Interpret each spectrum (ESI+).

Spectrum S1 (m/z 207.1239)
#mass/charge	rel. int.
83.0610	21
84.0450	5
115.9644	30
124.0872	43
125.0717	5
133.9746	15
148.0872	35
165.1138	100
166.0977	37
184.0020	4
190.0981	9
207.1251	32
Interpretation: Composition C10H15N4O+; not identified further. Eluted at 11.8 min.
Fragment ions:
83.0610 = C4H7N2+
84.0450 = C4H6NO+
124.0872 = C6H10N3+ loss of C4H5NO
125.0717 = C6H9N2O+ loss of C4H6N2
148.0872 = C8H10N3+ loss of C2H5NO
165.1138 = C8H13N4+ loss of C2H2O
166.0977 = C8H12N3O+ loss of C2H3N
190.0981 = C10H12N3O+ loss of NH3
207.1251 = precursor

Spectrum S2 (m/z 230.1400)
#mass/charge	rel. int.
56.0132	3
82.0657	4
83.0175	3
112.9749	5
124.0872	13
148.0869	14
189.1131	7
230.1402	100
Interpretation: Composition C12H16N5+; not identified further. Eluted at 7.3 min.
Fragment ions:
82.0657 = C5H8N+
124.0872 = C6H10N3+
148.0869 = C8H10N3+ loss of C4H6N2
189.1131 = C10H13N4+ loss of C2H3N
230.1402 = precursor

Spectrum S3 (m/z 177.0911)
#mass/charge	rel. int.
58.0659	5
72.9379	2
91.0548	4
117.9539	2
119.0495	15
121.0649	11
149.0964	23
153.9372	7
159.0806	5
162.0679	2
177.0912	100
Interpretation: Composition C11H13O2+; not identified further. Eluted at 7.9 min.
Fragment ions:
91.0548 = C7H7+ loss of C4H6O2
119.0495 = C8H7O+ loss of C3H6O
121.0649 = C8H9O+ loss of C3H4O
149.0964 = C10H13O+ loss of CO
159.0806 = C11H11O+ loss of H2O
177.0912 = precursor

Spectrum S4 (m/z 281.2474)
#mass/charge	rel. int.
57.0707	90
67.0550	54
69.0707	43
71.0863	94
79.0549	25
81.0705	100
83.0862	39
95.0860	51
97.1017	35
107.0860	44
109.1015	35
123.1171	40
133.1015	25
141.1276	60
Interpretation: Composition C18H33O2+; not identified further. Eluted at 7.1 min.
Fragment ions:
57.0707 = C4H9+
67.0550 = C5H7+
69.0707 = C5H9+
71.0863 = C5H11+
79.0549 = C6H7+
81.0705 = C6H9+
83.0862 = C6H11+
95.0860 = C7H11+
97.1017 = C7H13+
107.0860 = C8H11+
109.1015 = C8H13+
123.1171 = C9H15+
133.1015 = C10H13+
141.1276 = C9H17O+

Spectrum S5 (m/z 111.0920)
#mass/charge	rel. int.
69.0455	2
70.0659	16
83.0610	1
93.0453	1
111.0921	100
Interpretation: Composition C6H11N2+; not identified further. Eluted at 11.8 min.
Fragment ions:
69.0455 = C3H5N2+ loss of C3H6
70.0659 = C4H8N+ loss of C2H3N
83.0610 = C4H7N2+ loss of C2H4
111.0921 = precursor

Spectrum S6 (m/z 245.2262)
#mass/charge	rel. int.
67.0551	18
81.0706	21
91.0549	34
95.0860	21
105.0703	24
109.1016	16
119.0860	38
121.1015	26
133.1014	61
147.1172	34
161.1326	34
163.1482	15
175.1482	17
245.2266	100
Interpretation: Composition C18H29+; not identified further. Eluted at 7.1 min.
Fragment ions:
67.0551 = C5H7+
81.0706 = C6H9+
91.0549 = C7H7+
95.0860 = C7H11+
105.0703 = C8H9+
109.1016 = C8H13+
119.0860 = C9H11+
121.1015 = C9H13+
133.1014 = C10H13+
147.1172 = C11H15+ loss of C7H14
161.1326 = C12H17+ loss of C6H12
163.1482 = C12H19+ loss of C6H10
175.1482 = C13H19+ loss of C5H10
245.2266 = precursor

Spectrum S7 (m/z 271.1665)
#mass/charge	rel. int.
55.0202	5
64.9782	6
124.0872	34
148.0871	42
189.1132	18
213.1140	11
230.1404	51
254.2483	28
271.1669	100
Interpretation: Composition C14H19N6+; not identified further. This ion alone may not settle the call. Eluted at 11.8 min.
Fragment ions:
124.0872 = C6H10N3+
148.0871 = C8H10N3+
189.1132 = C10H13N4+ loss of C4H6N2
213.1140 = C12H13N4+ loss of C2H6N2
230.1404 = C12H16N5+ loss of C2H3N
271.1669 = precursor

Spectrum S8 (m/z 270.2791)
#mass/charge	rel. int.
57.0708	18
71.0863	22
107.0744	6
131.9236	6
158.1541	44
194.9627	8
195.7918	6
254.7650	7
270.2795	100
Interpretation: Ion C17H36NO+, likely [M+H]+ of C17H35NO; structure open. Eluted at 7.8 min.
Fragment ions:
57.0708 = C4H9+
71.0863 = C5H11+
158.1541 = C9H20NO+
270.2795 = precursor
Possible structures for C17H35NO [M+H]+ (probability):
0.28 N,N-bis(2-ethylhexyl)formamide, CCCCC(CC)CN(C=O)CC(CC)CCCC
0.06 N,N-dioctylformamide, CCCCCCCCN(C=O)CCCCCCCC
0.04 N-octylnonanamide, CCCCCCCCNC(=O)CCCCCCCC
0.62 other

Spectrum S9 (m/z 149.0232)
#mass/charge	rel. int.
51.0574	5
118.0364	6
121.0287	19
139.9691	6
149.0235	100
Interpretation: Composition C8H5O3+; not identified further. Eluted at 9.7 min.
Fragment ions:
121.0287 = C7H5O2+ loss of CO
149.0235 = precursor

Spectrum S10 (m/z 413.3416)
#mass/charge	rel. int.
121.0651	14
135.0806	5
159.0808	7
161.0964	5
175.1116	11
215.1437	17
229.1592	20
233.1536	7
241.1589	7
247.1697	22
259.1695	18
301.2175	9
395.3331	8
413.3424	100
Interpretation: Composition C28H45O2+; not identified further. Eluted at 7.8 min.
Fragment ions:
121.0651 = C8H9O+
135.0806 = C9H11O+
159.0808 = C11H11O+
161.0964 = C11H13O+
175.1116 = C12H15O+
215.1437 = C15H19O+
229.1592 = C16H21O+
233.1536 = C15H21O2+
241.1589 = C17H21O+
247.1697 = C16H23O2+
259.1695 = C17H23O2+
301.2175 = C20H29O2+
413.3424 = precursor

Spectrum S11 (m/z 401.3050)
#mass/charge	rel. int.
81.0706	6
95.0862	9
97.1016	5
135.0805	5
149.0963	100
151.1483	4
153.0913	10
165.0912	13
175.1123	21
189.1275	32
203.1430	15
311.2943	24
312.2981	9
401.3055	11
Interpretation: Best ion formula, uncertain: C26H41O3+. Eluted at 7.6 min.
Fragment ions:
81.0706 = C6H9+
95.0862 = C7H11+
97.1016 = C7H13+
135.0805 = C9H11O+
149.0963 = C10H13O+
151.1483 = C11H19+
153.0913 = C9H13O2+
165.0912 = C10H13O2+
175.1123 = C12H15O+
189.1275 = C13H17O+
203.1430 = C14H19O+
401.3055 = precursor

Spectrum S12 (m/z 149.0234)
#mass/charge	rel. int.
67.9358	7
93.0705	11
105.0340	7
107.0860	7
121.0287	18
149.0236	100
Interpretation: Composition C8H5O3+; not identified further. Eluted at 8.3 min.
Fragment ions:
105.0340 = C7H5O+ loss of CO2
121.0287 = C7H5O2+ loss of CO
149.0236 = precursor

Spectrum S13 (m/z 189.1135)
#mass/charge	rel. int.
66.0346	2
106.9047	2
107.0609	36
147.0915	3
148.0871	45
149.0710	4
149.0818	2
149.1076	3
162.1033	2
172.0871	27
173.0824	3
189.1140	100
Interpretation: Composition C10H13N4+; not identified further. Eluted at 11.8 min.
Fragment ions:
66.0346 = C4H4N+
107.0609 = C6H7N2+ loss of C4H6N2
147.0915 = C9H11N2+ loss of CH2N2
148.0871 = C8H10N3+ loss of C2H3N
149.0818 = C7H9N4+ loss of C3H4
149.1076 = C9H13N2+ loss of CN2
162.1033 = C9H12N3+ loss of HCN
172.0871 = C10H10N3+ loss of NH3
173.0824 = C9H9N4+ loss of CH4
189.1140 = precursor

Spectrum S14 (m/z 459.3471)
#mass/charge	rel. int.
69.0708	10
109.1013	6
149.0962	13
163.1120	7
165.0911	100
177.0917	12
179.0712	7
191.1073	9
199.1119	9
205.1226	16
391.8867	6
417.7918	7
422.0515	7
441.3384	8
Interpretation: Composition C29H47O4+; not identified further. Eluted at 7.8 min.
Fragment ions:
69.0708 = C5H9+
109.1013 = C8H13+
149.0962 = C10H13O+
163.1120 = C11H15O+
165.0911 = C10H13O2+
177.0917 = C11H13O2+
179.0712 = C10H11O3+
191.1073 = C12H15O2+
199.1119 = C14H15O+
205.1226 = C13H17O2+
441.3384 = C29H45O3+ loss of H2O

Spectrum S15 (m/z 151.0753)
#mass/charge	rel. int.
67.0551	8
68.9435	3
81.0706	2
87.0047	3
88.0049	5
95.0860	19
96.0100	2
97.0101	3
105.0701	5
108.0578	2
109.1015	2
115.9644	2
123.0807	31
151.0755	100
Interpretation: Composition C9H11O2+; not identified further. Eluted at 7.4 min.
Fragment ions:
67.0551 = C5H7+ loss of C4H4O2
81.0706 = C6H9+ loss of C3H2O2
95.0860 = C7H11+ loss of C2O2
105.0701 = C8H9+ loss of CH2O2
123.0807 = C8H11O+ loss of CO
151.0755 = precursor
Possible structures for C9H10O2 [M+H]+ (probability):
0.12 2-Ethyl-4-(2-furanyl)-2-propenal, CCC(C=O)=Cc1ccco1
0.06 2-methyl-3-(3-methylfuran-2-yl)prop-2-enal, CC(C=O)=Cc1occc1C
0.82 other

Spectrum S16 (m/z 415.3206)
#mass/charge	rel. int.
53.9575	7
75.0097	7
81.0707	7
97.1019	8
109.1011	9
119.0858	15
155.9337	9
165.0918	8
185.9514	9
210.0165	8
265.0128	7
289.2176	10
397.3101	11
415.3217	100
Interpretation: Composition C27H43O3+; not identified further. Eluted at 7.1 min.
Fragment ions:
81.0707 = C6H9+
97.1019 = C7H13+
109.1011 = C8H13+
119.0858 = C9H11+
165.0918 = C10H13O2+
289.2176 = C19H29O2+
397.3101 = C27H41O2+ loss of H2O
415.3217 = precursor

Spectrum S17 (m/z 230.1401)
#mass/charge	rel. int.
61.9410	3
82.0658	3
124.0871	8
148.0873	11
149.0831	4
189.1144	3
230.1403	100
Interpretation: Composition C12H16N5+; not identified further. Eluted at 7.8 min.
Fragment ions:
82.0658 = C5H8N+
124.0871 = C6H10N3+
148.0873 = C8H10N3+ loss of C4H6N2
149.0831 = C7H9N4+ loss of C5H7N
189.1144 = C10H13N4+ loss of C2H3N
230.1403 = precursor

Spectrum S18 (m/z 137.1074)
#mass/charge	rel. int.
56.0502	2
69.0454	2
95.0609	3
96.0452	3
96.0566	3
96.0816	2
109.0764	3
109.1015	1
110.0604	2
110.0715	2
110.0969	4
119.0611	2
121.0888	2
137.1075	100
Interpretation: Composition C8H13N2+; not identified further. Eluted at 11.7 min.
Fragment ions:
56.0502 = C3H6N+ loss of C5H7N
69.0454 = C3H5N2+ loss of C5H8
95.0609 = C5H7N2+ loss of C3H6
96.0816 = C6H10N+ loss of C2H3N
109.0764 = C6H9N2+ loss of C2H4
110.0969 = C7H12N+ loss of HCN
121.0888 = C8H11N+•
137.1075 = precursor

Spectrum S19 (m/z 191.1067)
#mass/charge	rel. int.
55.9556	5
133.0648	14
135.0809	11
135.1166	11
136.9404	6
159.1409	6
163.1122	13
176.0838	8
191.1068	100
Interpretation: Composition C12H15O2+; not identified further. Eluted at 8.4 min.
Fragment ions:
133.0648 = C9H9O+ loss of C3H6O
135.0809 = C9H11O+ loss of C3H4O
135.1166 = C10H15+ loss of C2O2
163.1122 = C11H15O+ loss of CO
176.0838 = C11H12O2+•
191.1068 = precursor

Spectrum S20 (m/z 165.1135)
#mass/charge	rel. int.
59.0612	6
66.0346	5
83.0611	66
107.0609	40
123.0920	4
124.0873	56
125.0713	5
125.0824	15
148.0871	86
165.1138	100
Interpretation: Composition C8H13N4+; not identified further. Eluted at 11.8 min.
Fragment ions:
59.0612 = C2H7N2+
66.0346 = C4H4N+ loss of C4H9N3
83.0611 = C4H7N2+ loss of C4H6N2
107.0609 = C6H7N2+ loss of C2H6N2
123.0920 = C7H11N2+ loss of CH2N2
124.0873 = C6H10N3+ loss of C2H3N
125.0824 = C5H9N4+ loss of C3H4
148.0871 = C8H10N3+ loss of NH3
165.1138 = precursor

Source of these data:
Source: Rattus norvegicus
Acquired on: Q Exactive
Preparation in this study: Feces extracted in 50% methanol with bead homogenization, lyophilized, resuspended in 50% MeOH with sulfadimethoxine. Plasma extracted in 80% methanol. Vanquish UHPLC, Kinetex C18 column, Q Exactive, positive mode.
Sleep: ad libitum
Latitude and longitude as deposited: 42.06 N, 87.67 W
Strain: Sprague Dawley
Extract: methanol-water methanol-water (1:1)
Method: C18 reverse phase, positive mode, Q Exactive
Material: feces
Time: time point 3
Treatment: control diet
Study: ONR Primary - Stool and Plasma
MassIVE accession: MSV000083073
